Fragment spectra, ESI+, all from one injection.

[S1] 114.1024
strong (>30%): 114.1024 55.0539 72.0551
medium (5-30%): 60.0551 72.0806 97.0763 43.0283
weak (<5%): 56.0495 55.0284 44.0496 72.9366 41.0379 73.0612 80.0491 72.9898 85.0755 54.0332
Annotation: The ion is C5H12N3+. Class: Organonitrogen compounds. It comes off at 1.4 min.
Peaks: 41.0379: C3H5+ loss of C2H7N3; 44.0496: C2H6N+ loss of C3H6N2; 55.0284: C2H3N2+ loss of C3H9N; 55.0539: C4H7+ loss of CH5N3; 56.0495: C3H6N+ loss of C2H6N2; 72.0806: C4H10N+ loss of CH2N2; 97.0763: C5H9N2+ loss of NH3; 114.1024: precursor

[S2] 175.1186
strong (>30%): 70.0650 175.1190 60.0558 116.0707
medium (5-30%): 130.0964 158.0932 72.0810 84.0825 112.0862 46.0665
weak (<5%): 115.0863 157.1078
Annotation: Putatively Arginine (C6H14N4O2, [M+H]+): N=C(N)NCCCC(N)C(=O)O. It comes off at 1.4 min.
Peaks: 70.0650: C4H8N+; 72.0810: C4H10N+; 112.0862: C5H10N3+ loss of CH5NO2; 115.0863: C5H11N2O+ loss of CH4N2O; 116.0707: C5H10NO2+ (*CCCC(N)C(=O)O); 130.0964: C5H12N3O+ loss of CH3NO; 157.1078: C6H13N4O+ loss of H2O; 175.1190: precursor

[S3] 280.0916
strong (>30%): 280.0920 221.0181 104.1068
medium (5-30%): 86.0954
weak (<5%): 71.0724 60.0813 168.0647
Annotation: Glycero-3-phosphocholine, C[N+](C)(C)CCOP(=O)([O-])OCC(O)CO; C8H20NO6P, [M+Na]+. No standard was run. Class: Glycerophospholipids. It comes off at 1.5 min.
Peaks: 86.0954: C5H12N+; 104.1068: C5H14NO+ choline; 221.0181: C5H11NaO6P+ (*CCOP(=O)([O-])OCC(O)CO); 280.0920: precursor
Candidates for C8H20NO6P [M+Na]+, with the chance of each: Glycero-3-phosphocholine, C[N+](C)(C)CCOP(=O)([O-])OCC(O)CO 0.98; none of these 0.02

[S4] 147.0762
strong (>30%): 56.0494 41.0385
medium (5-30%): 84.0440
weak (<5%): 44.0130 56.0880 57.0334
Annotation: [M+H]+ of C5H10N2O3. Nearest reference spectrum Glutamine, NC(=O)CCC(N)C(=O)O; the fit is partial, so an isomer is as likely. It comes off at 1.5 min.
Peaks: 41.0385: C3H5+; 44.0130: CH2NO+; 56.0494: C3H6N+ loss of C2H5NO3; 57.0334: C3H5O+ loss of C2H6N2O2; 84.0440: C4H6NO+ loss of CH5NO2

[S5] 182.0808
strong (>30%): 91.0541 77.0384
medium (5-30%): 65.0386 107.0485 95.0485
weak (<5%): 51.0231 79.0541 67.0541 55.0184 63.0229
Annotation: The ion is C9H12NO3+. It comes off at 2.1 min.
Peaks: 51.0231: C4H3+; 65.0386: C5H5+; 77.0384: C6H5+; 91.0541: C7H7+ loss of C2H5NO3; 95.0485: C6H7O+ loss of C3H5NO2; 107.0485: C7H7O+ loss of C2H5NO2

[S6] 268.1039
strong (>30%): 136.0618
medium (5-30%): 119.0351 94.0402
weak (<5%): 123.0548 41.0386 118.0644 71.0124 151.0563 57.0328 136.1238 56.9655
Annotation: [M+H]+ of Adenosine (C10H13N5O4); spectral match. Nc1ncnc2c1ncn2C1OC(CO)C(O)C1O A positional isomer or stereoisomer could give the same spectrum. It comes off at 2.1 min.
Peaks: 57.0328: C3H5O+; 94.0402: C4H4N3+; 119.0351: C5H3N4+; 136.0618: C5H6N5+ protonated adenine

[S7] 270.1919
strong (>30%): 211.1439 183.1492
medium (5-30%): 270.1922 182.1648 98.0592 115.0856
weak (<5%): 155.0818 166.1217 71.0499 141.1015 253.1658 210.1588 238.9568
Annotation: Ion C12H24N5O2+, likely [M+H]+ of C12H23N5O2; structure open. It comes off at 2.5 min.
Peaks: 98.0592: C5H8NO+; 115.0856: C5H11N2O+; 155.0818: C7H11N2O2+; 182.1648: C10H20N3+ loss of C2H4N2O2; 183.1492: C10H19N2O+ loss of C2H5N3O; 211.1439: C11H19N2O2+ loss of CH5N3; 270.1922: precursor
Candidates for C12H23N5O2 [M+H]+, with the chance of each: cyclo(L-Leu-Arg), CC(C)CC1NC(=O)C(CCCNC(=N)N)NC1=O 0.44; CCC(C)C1NC(=O)C(CCCNC(=N)N)NC1=O (in silico) 0.07; none of these 0.49

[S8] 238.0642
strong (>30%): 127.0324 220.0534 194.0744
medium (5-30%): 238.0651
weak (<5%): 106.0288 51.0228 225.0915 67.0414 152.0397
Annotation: Ion C10H12N3O2S+, likely [M+H]+ of C10H11N3O2S; structure open. It comes off at 2.5 min.
Peaks: 106.0288: C6H4NO+; 127.0324: C5H7N2S+; 194.0744: C9H12N3S+ loss of CO2; 220.0534: C10H10N3OS+ loss of H2O; 238.0651: precursor

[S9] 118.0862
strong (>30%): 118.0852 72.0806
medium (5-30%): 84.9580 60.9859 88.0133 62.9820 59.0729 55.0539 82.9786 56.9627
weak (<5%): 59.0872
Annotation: The ion is C5H12NO2+. Class: Carboxylic acids and derivatives. It comes off at 2.6 min.
Peaks: 55.0539: C4H7+ loss of CH5NO2; 72.0806: C4H10N+ loss of CH2O2; 118.0852: precursor

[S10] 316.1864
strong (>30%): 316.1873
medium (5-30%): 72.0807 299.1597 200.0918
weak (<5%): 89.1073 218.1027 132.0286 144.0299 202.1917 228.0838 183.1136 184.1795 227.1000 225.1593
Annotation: Ion C14H26N3O5+, likely [M+H]+ of C14H25N3O5; structure open. Class: Carboxylic acids and derivatives. It comes off at 2.6 min.
Peaks: 72.0807: C4H10N+; 89.1073: C4H13N2+; 132.0286: C4H6NO4+; 184.1795: C10H22N3+; 200.0918: C9H14NO4+; 202.1917: C10H24N3O+; 218.1027: C9H16NO5+ loss of C5H10N2; 225.1593: C12H21N2O2+ loss of C2H5NO3; 299.1597: C14H23N2O5+ loss of NH3; 316.1873: precursor
Candidates for C14H25N3O5 [M+H]+, with the chance of each: CC(C)CC(NC(=O)C1OC1C(=O)O)C(=O)NCCCCN 0.37; CCC(C)C(NC(=O)C1OC1C(=O)O)C(=O)NCCCCN 0.11; none of these 0.52

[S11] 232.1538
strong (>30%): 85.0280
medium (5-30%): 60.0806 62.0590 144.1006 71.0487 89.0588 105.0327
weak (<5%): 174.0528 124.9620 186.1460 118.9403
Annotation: The ion is C11H22NO4+. Class: Fatty Acyls. It comes off at 2.7 min.
Peaks: 60.0806: C3H10N+; 62.0590: C2H8NO+; 71.0487: C4H7O+; 85.0280: C4H5O2+; 89.0588: C4H9O2+; 105.0327: C7H5O+; 144.1006: C7H14NO2+ loss of C4H8O2

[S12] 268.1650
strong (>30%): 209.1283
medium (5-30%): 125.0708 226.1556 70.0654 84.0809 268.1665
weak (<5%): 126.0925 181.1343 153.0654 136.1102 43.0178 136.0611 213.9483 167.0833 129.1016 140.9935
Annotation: Ion C13H22N3O3+, likely [M+H]+ of C13H21N3O3; structure open. Class: Carboxylic acids and derivatives. It comes off at 2.9 min.
Peaks: 70.0654: C4H8N+; 84.0809: C5H10N+; 125.0708: C6H9N2O+; 209.1283: C11H17N2O2+ loss of C2H5NO; 268.1665: precursor
Candidates for C13H21N3O3 [M+H]+, with the chance of each: CC(=O)NCCCCC1NC(=O)C2CCCN2C1=O (in silico) 0.21; none of these 0.79

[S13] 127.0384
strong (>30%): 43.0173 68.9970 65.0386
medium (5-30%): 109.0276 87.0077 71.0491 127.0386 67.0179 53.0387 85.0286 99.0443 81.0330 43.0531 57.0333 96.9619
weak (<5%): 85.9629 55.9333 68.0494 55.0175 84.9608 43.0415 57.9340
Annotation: The ion is C6H7O3+. It comes off at 3.1 min.
Peaks: 43.0173: C2H3O+ loss of C4H4O2; 43.0531: C3H7+ loss of C3O3; 53.0387: C4H5+ loss of C2H2O3; 57.0333: C3H5O+ loss of C3H2O2; 65.0386: C5H5+ loss of CH2O3; 67.0179: C4H3O+ loss of C2H4O2; 68.9970: C3HO2+ loss of C3H6O; 71.0491: C4H7O+ loss of C2O2; 81.0330: C5H5O+ loss of CH2O2; 85.0286: C4H5O2+ loss of C2H2O; 87.0077: C3H3O3+ loss of C3H4; 99.0443: C5H7O2+ loss of CO; 109.0276: C6H5O2+ loss of H2O; 127.0386: precursor

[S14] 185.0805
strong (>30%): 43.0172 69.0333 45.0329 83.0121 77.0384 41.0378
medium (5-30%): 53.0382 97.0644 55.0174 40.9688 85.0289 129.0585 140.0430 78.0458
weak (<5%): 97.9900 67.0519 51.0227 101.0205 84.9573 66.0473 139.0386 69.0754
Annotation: Ion C9H13O4+, likely [M+H]+ of C9H12O4; structure open. It comes off at 3.2 min.
Peaks: 41.0378: C3H5+; 43.0172: C2H3O+; 45.0329: C2H5O+; 51.0227: C4H3+; 53.0382: C4H5+; 55.0174: C3H3O+; 69.0333: C4H5O+; 77.0384: C6H5+; 83.0121: C4H3O2+; 85.0289: C4H5O2+; 97.0644: C6H9O+ loss of C3H4O3
Candidates for C9H12O4 [M+H]+, with the chance of each: 4-hydroxy-6-[(2S)-2-hydroxypropyl]-3-methylpyran-2-one, Cc1c(O)cc(CC(C)O)oc1=O 0.18; Pestalotiopyrone B, COc1cc(C(C)O)oc(=O)c1C 0.03; none of these 0.79

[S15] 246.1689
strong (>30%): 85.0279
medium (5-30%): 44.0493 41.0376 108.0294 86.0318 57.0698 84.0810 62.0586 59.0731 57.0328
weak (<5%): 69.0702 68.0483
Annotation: The ion is C12H24NO4+. Class: Fatty Acyls. It comes off at 3.3 min.
Peaks: 41.0376: C3H5+; 44.0493: C2H6N+; 57.0328: C3H5O+; 57.0698: C4H9+; 69.0702: C5H9+; 84.0810: C5H10N+; 85.0279: C4H5O2+; 108.0294: C2H6NO4+

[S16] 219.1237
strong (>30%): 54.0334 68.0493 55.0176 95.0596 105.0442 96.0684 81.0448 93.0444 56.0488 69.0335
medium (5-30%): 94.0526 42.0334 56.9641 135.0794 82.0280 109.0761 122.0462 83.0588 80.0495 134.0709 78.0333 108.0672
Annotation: Ion formula probably C11H15N4O+. It comes off at 3.4 min.
Peaks: 42.0334: C2H4N+; 54.0334: C3H4N+; 55.0176: C3H3O+; 56.0488: C3H6N+; 68.0493: C4H6N+; 69.0335: C4H5O+; 78.0333: C5H4N+; 80.0495: C5H6N+; 81.0448: C4H5N2+; 82.0280: C4H4NO+; 93.0444: C5H5N2+; 94.0526: C5H6N2+•; 95.0596: C5H7N2+; 105.0442: C6H5N2+; 108.0672: C6H8N2+•; 109.0761: C6H9N2+; 134.0709: C7H8N3+ loss of C4H7NO; 135.0794: C9H11O+ loss of C2H4N4

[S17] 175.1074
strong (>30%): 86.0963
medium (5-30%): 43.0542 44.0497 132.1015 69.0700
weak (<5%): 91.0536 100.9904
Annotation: Ion C7H15N2O3+, likely [M+H]+ of C7H14N2O3; structure open. Class: Carboxylic acids and derivatives. It comes off at 3.6 min.
Peaks: 43.0542: C3H7+; 44.0497: C2H6N+; 69.0700: C5H9+; 86.0963: C5H12N+ loss of C2H3NO3; 132.1015: C6H14NO2+ loss of HNCO
Candidates for C7H14N2O3 [M+H]+, with the chance of each: CC(C)CC(NC(N)=O)C(=O)O 0.26; CC(C)CC(N)C(=O)NC(=O)O (in silico) 0.05; none of these 0.69

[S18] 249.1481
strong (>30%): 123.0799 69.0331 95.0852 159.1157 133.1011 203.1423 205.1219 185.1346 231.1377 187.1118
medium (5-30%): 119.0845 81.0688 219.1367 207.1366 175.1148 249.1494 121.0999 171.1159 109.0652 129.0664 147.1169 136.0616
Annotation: The ion is C15H21O3+. It comes off at 3.7 min.
Peaks: 69.0331: C4H5O+; 81.0688: C6H9+; 95.0852: C7H11+; 109.0652: C7H9O+; 119.0845: C9H11+; 123.0799: C8H11O+; 133.1011: C10H13+; 147.1169: C11H15+; 159.1157: C12H15+ loss of C3H6O3; 171.1159: C13H15+ loss of C2H6O3; 187.1118: C13H15O+ loss of C2H6O2; 203.1423: C14H19O+ loss of CH2O2; 205.1219: C13H17O2+ loss of C2H4O; 207.1366: C13H19O2+ loss of C2H2O; 219.1367: C14H19O2+ loss of CH2O; 231.1377: C15H19O2+ loss of H2O; 249.1494: precursor

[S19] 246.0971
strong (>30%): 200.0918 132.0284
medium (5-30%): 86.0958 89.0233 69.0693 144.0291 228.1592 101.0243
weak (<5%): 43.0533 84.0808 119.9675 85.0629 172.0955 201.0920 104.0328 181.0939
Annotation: Ion C10H16NO6+, likely [M+H]+ of C10H15NO6; structure open. Class: Carboxylic acids and derivatives. It comes off at 3.7 min.
Peaks: 43.0533: C3H7+; 69.0693: C5H9+; 84.0808: C5H10N+; 86.0958: C5H12N+; 89.0233: C3H5O3+; 132.0284: C4H6NO4+; 144.0291: C5H6NO4+; 172.0955: C8H14NO3+ loss of C2H2O3; 200.0918: C9H14NO4+ loss of CH2O2
Candidates for C10H15NO6 [M+H]+, with the chance of each: CC(C)CC(NC(=O)C1OC1C(=O)O)C(=O)O 0.12; CCC(C)C(NC(=O)C1OC1C(=O)O)C(=O)O (in silico) 0.09; none of these 0.79

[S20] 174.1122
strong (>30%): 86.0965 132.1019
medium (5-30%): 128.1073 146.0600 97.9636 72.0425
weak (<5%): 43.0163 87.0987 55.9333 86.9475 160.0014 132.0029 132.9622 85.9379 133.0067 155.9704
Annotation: N-acetyl-l-leucine, C8H15NO3, [M+H]+, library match (level 2). SMILES OC(=O)C(CC(C)C)N=C(C)O The isomer N-Acetyl-D-allo-isoleucine (CCC(C)C(N=C(C)O)C(=O)O) fits about as well. It comes off at 4.1 min.
Peaks: 86.0965: C5H12N+ loss of C3H4O3; 128.1073: C7H14NO+ loss of CH2O2; 132.1019: C6H14NO2+ loss of C2H2O

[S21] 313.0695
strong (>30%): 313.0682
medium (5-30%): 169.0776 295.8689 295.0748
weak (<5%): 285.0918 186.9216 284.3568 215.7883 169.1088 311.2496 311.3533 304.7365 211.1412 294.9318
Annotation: Unknown. It comes off at 4.6 min.

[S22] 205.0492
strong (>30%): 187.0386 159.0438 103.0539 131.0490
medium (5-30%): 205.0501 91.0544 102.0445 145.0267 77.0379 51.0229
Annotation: The ion is C11H9O4+. It comes off at 4.9 min.
Peaks: 51.0229: C4H3+; 77.0379: C6H5+; 91.0544: C7H7+; 103.0539: C8H7+; 131.0490: C9H7O+ loss of C2H2O3; 159.0438: C10H7O2+ loss of CH2O2; 187.0386: C11H7O3+ loss of H2O; 205.0501: precursor

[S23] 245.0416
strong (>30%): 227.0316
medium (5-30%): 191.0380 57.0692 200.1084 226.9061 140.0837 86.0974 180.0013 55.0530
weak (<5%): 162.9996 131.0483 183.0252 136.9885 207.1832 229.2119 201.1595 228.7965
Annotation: Ion C11H10NaO5+, likely [M+Na]+ of C11H10O5; structure open. This ion alone may not settle the call. It comes off at 4.9 min.
Peaks: 227.0316: C11H8NaO4+ loss of H2O

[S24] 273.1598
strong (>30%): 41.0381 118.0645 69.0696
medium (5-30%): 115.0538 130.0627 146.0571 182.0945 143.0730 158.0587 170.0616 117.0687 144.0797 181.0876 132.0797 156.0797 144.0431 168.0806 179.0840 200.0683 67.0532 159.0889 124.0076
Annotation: The ion is C16H21N2O2+. It comes off at 6.1 min.
Peaks: 41.0381: C3H5+; 67.0532: C5H7+; 69.0696: C5H9+; 115.0538: C9H7+; 117.0687: C9H9+; 118.0645: C8H8N+; 132.0797: C9H10N+; 143.0730: C10H9N+•; 144.0797: C10H10N+; 156.0797: C11H10N+; 168.0806: C12H10N+
Candidates for C16H20N2O2 [M+H]+, with the chance of each: 2-amino-3-[1-(3-methylbut-2-enyl)indol-3-yl]propanoic acid, CC(C)=CCn1cc(CC(N)C(=O)O)c2ccccc21 0.04; R-n-dmat, C=CC(C)(C)n1cc(CC(N)C(=O)O)c2ccccc21 0.04; CC(C)=CCc1cccc2[nH]cc(CC(N)C(=O)O)c12 0.04; none of these 0.88

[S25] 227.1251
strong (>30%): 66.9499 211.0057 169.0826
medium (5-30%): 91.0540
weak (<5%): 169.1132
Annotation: Unknown. It comes off at 7.6 min.

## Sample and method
Sample origin: Aspergillus section Flavi
Instrument: Agilent Quadrupole Time-of-Flight LC/MS
Preparation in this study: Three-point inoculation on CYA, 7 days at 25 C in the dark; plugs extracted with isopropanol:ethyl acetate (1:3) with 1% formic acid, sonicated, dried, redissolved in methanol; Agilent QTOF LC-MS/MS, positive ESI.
Extract: isopropanol:ethyl acetate (1:3) with 1% formic acid
Medium: Czapek yeast agar (CYA)
Material: agar culture plugs
Time: 7 days
Study: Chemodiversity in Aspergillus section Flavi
